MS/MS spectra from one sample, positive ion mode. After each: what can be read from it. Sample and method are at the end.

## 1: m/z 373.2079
> 86.0601/30.5 <C4H8NO+>
> 86.0965/34.6 <C5H12N+>
> 116.0706/2.2
> 127.0865/26.0 <C6H11N2O+>
> 132.0654/12.8 <C5H10NO3+>
> 143.0815/6.0 <C6H11N2O2+>
> 143.1179/2.7
> 147.0764/3.4
> 155.0814/25.2 <C7H11N2O2+>
> 171.0763/12.1 <C7H11N2O3+>
> 171.1128/4.4 <C8H15N2O2+>
> 173.0558/2.2
> 185.0919/4.5 <C8H13N2O3+>
> 199.1440/4.0
> 203.1024/100.0 <C8H15N2O4+>
> 215.1391/22.6 <C10H19N2O3+>
> 227.1389/6.1 <C11H19N2O3+>
> 242.1133/13.2 <C10H16N3O4+>
> 260.1239/75.2 <C10H18N3O5+>
> 272.1600/2.1
> 355.1987/2.6
> 373.2081/22.1 <precursor>
What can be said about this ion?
Ion C16H29N4O6+, likely [M+H]+ of C16H28N4O6; structure open. Likely class: Polypeptides. (p = 1.00). Elutes at 0.7 min.
Chance of each structure for C16H28N4O6 [M+H]+: CCC(C)C(N)C(=O)NCC(=O)N1CCCC1C(=O)NC(CO)C(=O)O (in silico) 8%; CC(C)CC(N)C(=O)NCC(=O)N1CCCC1C(=O)NC(CO)C(=O)O (in silico) 8%; something else 84%

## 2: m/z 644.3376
> 86.0601/18.8 <C4H8NO+>
> 86.0965/7.3 <C5H12N+>
> 112.0868/3.7 <C5H10N3+>
> 115.0865/5.6 <C5H11N2O+>
> 116.0706/7.4 <C5H10NO2+>
> 127.0866/4.6 <C6H11N2O+>
> 143.0815/9.1 <C6H11N2O2+>
> 143.1179/9.5 <C7H15N2O+>
> 155.0815/4.9 <C7H11N2O2+>
> 158.0922/7.0 <C6H12N3O2+>
> 171.0764/17.2 <C7H11N2O3+>
> 175.1190/18.6 <C6H15N4O2+>
> 187.0724/3.2 <C8H7N6+>
> 187.1076/35.3 <C8H15N2O3+>
> 226.1188/4.5 <C10H16N3O3+>
> 244.1288/9.6 <C10H18N3O4+>
> 300.1192/8.3 <C12H18N3O6+>
> 317.1449/3.9
> 343.1977/10.2 <C15H27N4O5+>
> 457.2042/15.9 <C18H29N6O8+>
> 474.2307/3.4 <C18H32N7O8+>
> 644.3364/100.0 <precursor>
What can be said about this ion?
Ion C26H46N9O10+, likely [M+H]+ of C26H45N9O10; structure open. (p = 0.98). Elutes at 0.6 min.
Chance of each structure for C26H45N9O10 [M+H]+: CC(C)CC(NC(=O)CN)C(=O)N1CC(O)CC1C(=O)NCC(=O)NC(CCC(=O)O)C(=O)NC(CCCN=C(N)N)C(=O)O 11%; CCC(C)C(NC(=O)CN)C(=O)N1CC(O)CC1C(=O)NCC(=O)NC(CCC(=O)O)C(=O)NC(CCCNC(=N)N)C(=O)O (in silico) 3%; something else 86%

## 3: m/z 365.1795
> 138.0526/1.6
> 197.0895/14.5 <C7H14N2NaO3+>
> 209.0897/1.2
> 266.1113/1.9
> 294.1420/54.6 <C12H21N3NaO4+ (C3H5NO lost)>
> 365.1797/100.0 <precursor>
Identity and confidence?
Ion C15H26N4NaO5+, likely [M+Na]+ of C15H26N4O5; structure open. Likely class: Polypeptides. (p = 0.98). Elutes at 0.5 min.
Chance of each structure for C15H26N4O5 [M+Na]+: CC(NC(=O)C1CCCN1C(=O)CNC(=O)C(N)C(C)C)C(=O)O (in silico) 22%; something else 78%

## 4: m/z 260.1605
> 75.0555/9.8 <C2H7N2O+>
> 86.0965/49.1 <C5H12N+>
> 143.1178/100.0 <C7H15N2O+>
> 157.1335/6.9 <C8H17N2O+>
> 171.1127/19.1 <C8H15N2O2+ (C3H7NO2 lost)>
> 242.1496/2.4
Which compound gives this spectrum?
Ion C11H22N3O4+, likely [M+H]+ of C11H21N3O4; structure open. (p = 0.99). Elutes at 0.6 min.
Chance of each structure for C11H21N3O4 [M+H]+: Gly-Ile-Ala, CCC(C)C(NC(=O)CN)C(=O)NC(C)C(=O)O 22%; Gly-Leu-Ala, CC(C)CC(NC(=O)CN)C(=O)NC(C)C(=O)O 6%; Gly-Ala-Ile, CCC(C)C(NC(=O)C(C)NC(=O)CN)C(=O)O 5%; something else 67%

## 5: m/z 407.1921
> 86.0601/77.6 <C4H8NO+>
> 90.0549/2.5
> 114.0551/2.7
> 120.0808/35.9 <C8H10N+>
> 142.0498/2.1
> 143.0815/15.3 <C6H11N2O2+>
> 147.0765/8.5 <C5H11N2O3+>
> 171.0764/32.9 <C7H11N2O3+>
> 189.0869/2.8
> 233.1285/17.4 <C13H17N2O2+>
> 260.1240/100.0 <C10H18N3O5+>
> 261.1231/16.9 <C14H17N2O3+>
> 318.1455/2.7
> 407.1927/32.8 <precursor>
What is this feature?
Ion C19H27N4O6+, likely [M+H]+ of C19H26N4O6; structure open. Likely class: Carboxylic acids and derivatives. (p = 1.00). Elutes at 0.7 min.
Chance of each structure for C19H26N4O6 [M+H]+: CC(NC(=O)CNC(=O)C1CC(O)CN1C(=O)C(N)Cc1ccccc1)C(=O)O (in silico) 20%; something else 80%

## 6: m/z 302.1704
> 86.0601/30.3 <C4H8NO+>
> 86.0965/24.5 <C5H12N+>
> 116.0705/5.5 <C5H10NO2+>
> 132.0654/100.0 <C5H10NO3+>
> 143.1178/39.3 <C7H15N2O+>
> 159.1128/3.4
> 171.1127/5.8 <C8H15N2O2+>
> 189.0868/48.0 <C7H13N2O4+>
> 199.1439/2.5
> 227.1391/3.0
> 302.1701/6.0 <precursor>
What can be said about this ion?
Ion C13H24N3O5+, likely [M+H]+ of C13H23N3O5; structure open. Likely class: Carboxylic acids and derivatives. (p = 0.98). Elutes at 0.5 min.
Chance of each structure for C13H23N3O5 [M+H]+: CCC(C)C(N)C(=O)NCC(=O)N1CC(O)CC1C(=O)O (in silico) 7%; CC(C)CC(N)C(=O)NCC(=O)N1CC(O)CC1C(=O)O (in silico) 7%; something else 86%

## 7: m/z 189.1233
> 75.0555/18.8 <C2H7N2O+>
> 86.0601/9.2 <C4H8NO+>
> 86.0964/100.0 <C5H12N+>
> 132.1018/55.3 <C6H14NO2+ (C2H3NO lost)>
> 143.1177/81.4 <C7H15N2O+ (CH2O2 lost)>
> 189.1231/3.9 <precursor>
What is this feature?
Ion C8H17N2O3+, likely [M+H]+ of C8H16N2O3; structure open. Likely class: Carboxylic acids and derivatives. (p = 0.97). Elutes at 0.6 min.
Chance of each structure for C8H16N2O3 [M+H]+: Gly-Ile, CCC(C)C(NC(=O)CN)C(=O)O 8%; Gly-Leu, CC(C)CC(NC(=O)CN)C(=O)O 8%; something else 84%

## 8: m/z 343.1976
> 86.0601/7.7 <C4H8NO+>
> 86.0965/23.1 <C5H12N+>
> 116.0706/7.4 <C5H10NO2+>
> 127.0865/92.8 <C6H11N2O+>
> 129.1021/2.8
> 143.1179/4.8 <C7H15N2O+>
> 155.0815/95.1 <C7H11N2O2+>
> 157.0971/3.8
> 169.1335/3.1
> 173.0920/12.8 <C7H13N2O3+>
> 183.1494/4.5 <C10H19N2O+>
> 187.1077/100.0 <C8H15N2O3+>
> 189.0870/7.2 <C7H13N2O4+>
> 189.1231/4.4 <C8H17N2O3+>
> 215.1392/32.0 <C10H19N2O3+>
> 226.1185/6.6 <C10H16N3O3+>
> 240.1705/9.2 <C12H22N3O2+>
> 244.1291/26.5 <C10H18N3O4+ (C5H9NO lost)>
> 254.1499/2.8
> 268.1653/10.5 <C13H22N3O3+ (C2H5NO2 lost)>
> 286.1752/3.1
> 343.1974/11.9 <precursor>
Best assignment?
Ion formula probably C15H27N4O5+. (p = 0.58). Elutes at 0.7 min.

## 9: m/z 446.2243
> 86.0601/59.1 <C4H8NO+>
> 86.0965/9.4 <C5H12N+>
> 143.0815/23.1 <C6H11N2O2+>
> 143.1178/15.3 <C7H15N2O+>
> 145.0607/5.4 <C5H9N2O3+>
> 148.0604/2.3
> 163.0714/3.9
> 171.0764/40.6 <C7H11N2O3+>
> 171.1125/4.0
> 189.0869/5.6 <C7H13N2O4+>
> 258.1082/20.7 <C10H16N3O5+>
> 276.1187/100.0 <C10H18N3O6+>
> 288.1552/2.5
Which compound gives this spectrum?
Ion C18H32N5O8+, likely [M+H]+ of C18H31N5O8; structure open. (p = 0.99). Elutes at 0.6 min.
Chance of each structure for C18H31N5O8 [M+H]+: CC(C)CC(NC(=O)CN)C(=O)N1CC(O)CC1C(=O)NCC(=O)NC(CO)C(=O)O (in silico) 7%; CCC(C)C(NC(=O)CN)C(=O)N1CC(O)CC1C(=O)NCC(=O)NC(CO)C(=O)O (in silico) 4%; something else 89%

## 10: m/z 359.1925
> 86.0601/40.5 <C4H8NO+>
> 86.0964/8.6 <C5H12N+>
> 143.1178/14.8 <C7H15N2O+>
> 171.1126/2.0
> 189.0868/100.0 <C7H13N2O4+>
> 203.1023/2.9
Annotation?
Ion C15H27N4O6+, likely [M+H]+ of C15H26N4O6; structure open. Likely class: Carboxylic acids and derivatives. (p = 1.00). Elutes at 0.5 min.
Chance of each structure for C15H26N4O6 [M+H]+: CC(C)CC(NC(=O)CN)C(=O)N1CC(O)CC1C(=O)NCC(=O)O (in silico) 10%; CCC(C)C(NC(=O)CN)C(=O)N1CC(O)CC1C(=O)NCC(=O)O (in silico) 4%; something else 86%

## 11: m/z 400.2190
> 115.0866/6.1 <C5H11N2O+>
> 127.0865/27.4 <C6H11N2O+>
> 129.1021/2.2
> 141.1021/25.3 <C7H13N2O+>
> 147.0763/5.1 <C5H11N2O3+>
> 155.0815/36.8 <C7H11N2O2+>
> 157.0972/4.5 <C7H13N2O2+>
> 169.0971/40.1 <C8H13N2O2+>
> 183.1131/2.0
> 198.1237/4.7 <C9H16N3O2+>
> 226.1186/19.4 <C10H16N3O3+>
> 244.1291/100.0 <C10H18N3O4+>
> 254.1497/12.2 <C12H20N3O3+>
> 297.1917/13.2 <C14H25N4O3+>
> 301.1501/28.5 <C12H21N4O5+ (C5H9NO lost)>
> 325.1867/13.4 <C15H25N4O4+ (C2H5NO2 lost)>
> 400.2189/17.6 <precursor>
Best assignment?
Ion C17H30N5O6+, likely [M+H]+ of C17H29N5O6; structure open. Likely class: Polypeptides. (p = 1.00). Elutes at 0.5 min.
Chance of each structure for C17H29N5O6 [M+H]+: CC(NC(=O)C1CCCN1C(=O)CNC(=O)C(N)C(C)C)C(=O)NCC(=O)O (in silico) 23%; something else 77%

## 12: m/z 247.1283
> 85.0398/3.5 <C3H5N2O+>
> 86.0965/100.0 <C5H12N+>
> 88.0393/57.3 <C3H6NO2+>
> 98.0236/3.3 <C4H4NO2+>
> 110.0236/11.7 <C5H4NO2+>
> 113.1074/6.2 <C6H13N2+>
> 116.0704/3.0 <C5H10NO2+>
> 124.0392/3.5 <C6H6NO2+>
> 132.1019/88.5 <C6H14NO2+>
> 138.0912/3.5
> 141.1022/37.3 <C7H13N2O+>
> 155.1181/4.3 <C8H15N2O+ (C2H4O4 lost)>
> 156.1021/6.9 <C8H14NO2+ (C2H5NO3 lost)>
> 166.0862/41.6 <C9H12NO2+ (CH7NO3 lost)>
> 169.0972/2.7 <C8H13N2O2+ (C2H6O3 lost)>
> 183.1127/17.0 <C9H15N2O2+ (CH2O2 + H2O lost)>
> 184.0970/5.9 <C9H14NO3+ (CH5NO2 lost)>
> 187.1076/26.4 <C8H15N2O3+ (C2H4O2 lost)>
> 201.1232/79.5 <C9H17N2O3+ (CH2O2 lost)>
> 212.0917/32.0 <C10H14NO4+ (H2O + NH3 lost)>
> 229.1183/10.8 <C10H17N2O4+ (H2O lost)>
> 247.1291/17.4 <precursor>
What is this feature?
[M+H]+ of aspartylleucine (C10H18N2O5); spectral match. CC(C)CC(NC(=O)C(N)CC(=O)O)C(=O)O Regioisomers cannot be ruled out by MS2. (Organic acids and derivatives > Carboxylic acids and derivatives). Elutes at 0.7 min.

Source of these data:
Sample origin: Pseudomonas sp. 1606
Instrument: Q Exactive
Preparation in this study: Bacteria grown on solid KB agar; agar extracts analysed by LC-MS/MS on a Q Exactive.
Time: 48 h
Dataset: Pseud Bac interaction
